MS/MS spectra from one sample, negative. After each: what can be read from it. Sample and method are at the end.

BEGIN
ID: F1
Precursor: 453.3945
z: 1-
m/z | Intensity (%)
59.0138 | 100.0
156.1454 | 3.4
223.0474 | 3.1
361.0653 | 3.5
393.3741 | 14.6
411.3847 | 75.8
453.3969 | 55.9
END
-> Composition C28H53O4-; not identified further. Class: Fatty Acyls. Eluted at 553 s. Energy setting: 30.
Fragment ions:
  m/z 59.0138 C2H3O2-
  m/z 393.3741 C26H49O2- (C2H4O2 lost)
  m/z 411.3847 C26H51O3- (C2H2O lost)
  m/z 453.3969 C28H53O4- (precursor)

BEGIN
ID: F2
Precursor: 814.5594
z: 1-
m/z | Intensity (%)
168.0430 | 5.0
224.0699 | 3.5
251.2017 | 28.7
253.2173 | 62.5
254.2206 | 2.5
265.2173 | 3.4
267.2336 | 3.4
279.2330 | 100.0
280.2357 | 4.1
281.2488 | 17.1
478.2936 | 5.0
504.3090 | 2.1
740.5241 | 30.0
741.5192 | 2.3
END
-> PC 16:1_18:2, C42H78NO8P, [M+CH3COO]-; phosphatidylcholine by its class-specific fragments. Chain lengths come from the fragments; sn-positions and double-bond positions are open. Eluted at 553 s. Energy setting: 30.
Fragment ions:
  m/z 168.0430 C4H11NO4P-
  m/z 251.2017 C16H27O2-
  m/z 253.2173 C16H29O2-
  m/z 279.2330 C18H31O2-
  m/z 281.2488 C18H33O2-
  m/z 478.2936 C23H45NO7P-
  m/z 740.5241 C41H75NO8P- (C3H6O2 lost)

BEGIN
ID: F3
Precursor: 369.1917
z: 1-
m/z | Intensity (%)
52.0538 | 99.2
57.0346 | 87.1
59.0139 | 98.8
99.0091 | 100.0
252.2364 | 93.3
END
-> Composition C19H29O7-; not identified further. This ion alone may not settle the call. Eluted at 557 s. Energy setting: 30.
Fragment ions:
  m/z 57.0346 C3H5O-
  m/z 59.0139 C2H3O2-
  m/z 99.0091 C4H3O3-

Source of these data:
MS platform: Thermo Orbitrap ID-X Tribrid
Run type: pooled QC
Method: negative mode lipidomics, C18
Sample: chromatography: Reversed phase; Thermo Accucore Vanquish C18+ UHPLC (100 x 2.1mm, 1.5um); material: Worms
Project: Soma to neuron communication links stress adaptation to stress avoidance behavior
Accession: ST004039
